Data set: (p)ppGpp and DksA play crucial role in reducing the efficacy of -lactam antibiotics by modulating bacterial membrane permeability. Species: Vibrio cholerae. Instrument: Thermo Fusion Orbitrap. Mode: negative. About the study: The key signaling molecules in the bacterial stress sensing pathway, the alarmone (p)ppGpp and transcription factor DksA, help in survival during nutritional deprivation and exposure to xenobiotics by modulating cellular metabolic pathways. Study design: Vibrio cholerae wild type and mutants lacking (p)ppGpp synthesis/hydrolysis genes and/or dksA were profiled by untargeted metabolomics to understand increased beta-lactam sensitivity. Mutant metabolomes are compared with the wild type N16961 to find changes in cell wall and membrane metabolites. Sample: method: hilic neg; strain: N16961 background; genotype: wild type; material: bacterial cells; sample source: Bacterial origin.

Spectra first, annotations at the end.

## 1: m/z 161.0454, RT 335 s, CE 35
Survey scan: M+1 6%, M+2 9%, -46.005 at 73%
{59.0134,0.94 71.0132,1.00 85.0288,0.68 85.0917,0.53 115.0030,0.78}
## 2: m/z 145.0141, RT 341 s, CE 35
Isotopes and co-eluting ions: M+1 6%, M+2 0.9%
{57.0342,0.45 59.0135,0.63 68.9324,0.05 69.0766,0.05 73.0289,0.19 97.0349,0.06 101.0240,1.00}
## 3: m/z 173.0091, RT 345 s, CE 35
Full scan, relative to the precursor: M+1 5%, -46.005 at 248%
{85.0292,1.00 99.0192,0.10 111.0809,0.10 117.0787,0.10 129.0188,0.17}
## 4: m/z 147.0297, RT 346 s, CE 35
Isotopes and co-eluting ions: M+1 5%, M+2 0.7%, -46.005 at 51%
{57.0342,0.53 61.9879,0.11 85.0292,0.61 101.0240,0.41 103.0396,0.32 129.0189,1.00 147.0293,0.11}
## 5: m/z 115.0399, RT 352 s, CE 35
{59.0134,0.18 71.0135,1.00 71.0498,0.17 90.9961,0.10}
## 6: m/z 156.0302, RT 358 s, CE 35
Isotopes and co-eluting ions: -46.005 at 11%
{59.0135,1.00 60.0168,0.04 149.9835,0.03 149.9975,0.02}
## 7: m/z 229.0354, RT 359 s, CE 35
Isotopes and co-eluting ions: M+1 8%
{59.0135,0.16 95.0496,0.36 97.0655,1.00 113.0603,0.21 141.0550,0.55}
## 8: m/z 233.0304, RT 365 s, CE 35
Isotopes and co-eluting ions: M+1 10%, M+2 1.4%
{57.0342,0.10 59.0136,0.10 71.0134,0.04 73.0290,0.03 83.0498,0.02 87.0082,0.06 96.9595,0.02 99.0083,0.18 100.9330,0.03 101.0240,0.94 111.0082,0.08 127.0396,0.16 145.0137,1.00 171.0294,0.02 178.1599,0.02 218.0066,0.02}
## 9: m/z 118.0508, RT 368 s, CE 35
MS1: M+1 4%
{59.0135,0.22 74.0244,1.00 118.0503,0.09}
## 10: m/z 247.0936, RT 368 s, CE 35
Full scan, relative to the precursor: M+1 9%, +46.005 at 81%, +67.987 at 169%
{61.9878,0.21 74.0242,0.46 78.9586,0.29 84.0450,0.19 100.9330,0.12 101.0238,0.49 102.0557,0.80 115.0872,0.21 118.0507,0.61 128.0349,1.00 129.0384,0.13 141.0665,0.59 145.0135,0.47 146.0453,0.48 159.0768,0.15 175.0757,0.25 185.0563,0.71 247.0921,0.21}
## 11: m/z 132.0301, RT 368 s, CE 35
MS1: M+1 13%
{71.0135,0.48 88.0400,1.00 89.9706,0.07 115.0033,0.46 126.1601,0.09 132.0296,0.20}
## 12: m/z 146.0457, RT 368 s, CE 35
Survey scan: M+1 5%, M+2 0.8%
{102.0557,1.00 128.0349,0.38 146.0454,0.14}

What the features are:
1 (161.0454): The ion is C6H9O5-.
Assigned peaks: 59.0134 = C2H3O2- | 71.0132 = C3H3O2- (loss of C3H6O3) | 85.0288 = C4H5O2- (loss of C2H4O3) | 115.0030 = C4H3O4- (loss of C2H6O)
2 (145.0141): Likely formula C5H6O5 ([M-H]-, ion C5H5O5-).
Structure candidates for C5H6O5 [M-H]-, most likely first: 50% Alpha-ketoglutaric acid, O=C(O)CCC(=O)C(=O)O | 20% Acetonedicarboxylic acid, O=C(O)CC(=O)CC(=O)O | 30% none of these
Assigned peaks: 57.0342 = C3H5O- (loss of C2O4) | 59.0135 = C2H3O2- (loss of C3H2O3) | 73.0289 = C3H5O2- (loss of C2O3) | 101.0240 = C4H5O3- (loss of CO2)
3 (173.0091): The ion is C6H5O6-.
Assigned peaks: 85.0292 = C4H5O2- (loss of C2O4) | 129.0188 = C5H5O4- (loss of CO2)
4 (147.0297): [M-H]-, C5H8O5, O=C(O)CCC(O)C(=O)O, 2-Hydroxyglutaric acid [level 2] Alternative with the same formula: 3-Hydroxyglutaric acid (O=C(O)CC(O)CC(=O)O).
Assigned peaks: 57.0342 = C3H5O- (loss of C2H2O4) | 85.0292 = C4H5O2- (loss of CH2O3) | 101.0240 = C4H5O3- (loss of CH2O2) | 103.0396 = C4H7O3- (loss of CO2) | 129.0189 = C5H5O4- (loss of H2O) | 147.0293 = C5H7O5- precursor
5 (115.0399): The ion is C5H7O3-.
Assigned peaks: 59.0134 = C2H3O2- (loss of C3H4O) | 71.0135 = C3H3O2- (loss of C2H4O) | 71.0498 = C4H7O- (loss of CO2)
6 (156.0302): The ion is C6H6NO4-.
Assigned peaks: 59.0135 = C2H3O2- (loss of C4H3NO2)
7 (229.0354): Likely formula C9H10O7 ([M-H]-, ion C9H9O7-).
Structure candidates for C9H10O7 [M-H]-, most likely first: 26% 3-(3-carboxypropanoyl)-5-oxooxolane-2-carboxylic acid, O=C(O)CCC(=O)C1CC(=O)OC1C(=O)O | 15% O=C(O)C=C1CC(=O)OC1(O)CCC(=O)O | 14% 7-oxabicyclo[2.2.1]heptane-2,3,5-tricarboxylic acid, O=C(O)C1CC2OC1C(C(=O)O)C2C(=O)O | 45% none of these
Assigned peaks: 59.0135 = C2H3O2- | 95.0496 = C6H7O- | 97.0655 = C6H9O- | 113.0603 = C6H9O2- | 141.0550 = C7H9O3- (loss of C2O4)
8 (233.0304): Likely formula C8H10O8 ([M-H]-, ion C8H9O8-).
Assigned peaks: 57.0342 = C3H5O- | 59.0136 = C2H3O2- | 71.0134 = C3H3O2- | 87.0082 = C3H3O3- | 99.0083 = C4H3O3- | 101.0240 = C4H5O3- | 111.0082 = C5H3O3- | 127.0396 = C6H7O3- | 145.0137 = C5H5O5- (loss of C3H4O3)
9 (118.0508): The ion is C4H8NO3-. Likely class: Carboxylic acids and derivatives.
Assigned peaks: 59.0135 = C2H3O2- (loss of C2H5NO) | 74.0244 = C2H4NO2- (loss of C2H4O) | 118.0503 = C4H8NO3- precursor
10 (247.0936): The ion is C9H15N2O6-.
Assigned peaks: 74.0242 = C2H4NO2- | 84.0450 = C4H6NO- | 101.0238 = C4H5O3- | 102.0557 = C4H8NO2- | 115.0872 = C5H11N2O- | 118.0507 = C4H8NO3- | 128.0349 = C5H6NO3- | 141.0665 = C6H9N2O2- | 145.0135 = C5H5O5- | 146.0453 = C5H8NO4- | 159.0768 = C6H11N2O3- (loss of C3H4O3) | 185.0563 = C7H9N2O4- (loss of C2H6O2) | 247.0921 = C9H15N2O6- precursor
11 (132.0301): Best structure, with high confidence: Aspartic acid, NC(CC(=O)O)C(=O)O (C4H7NO4, [M-H]-).
Structure candidates for C4H7NO4 [M-H]-, most likely first: 96% Aspartic acid, NC(CC(=O)O)C(=O)O | 4% none of these
Assigned peaks: 71.0135 = C3H3O2- (loss of CH3NO2) | 88.0400 = C3H6NO2- (loss of CO2) | 115.0033 = C4H3O4- (loss of NH3) | 132.0296 = C4H6NO4- precursor
12 (146.0457): Best structure, with high confidence: glutamic acid, NC(CCC(=O)O)C(=O)O (C5H9NO4, [M-H]-).
Structure candidates for C5H9NO4 [M-H]-, most likely first: 96% glutamic acid, NC(CCC(=O)O)C(=O)O | 4% none of these
Assigned peaks: 102.0557 = C4H8NO2- (loss of CO2) | 128.0349 = C5H6NO3- (loss of H2O) | 146.0454 = C5H8NO4- precursor
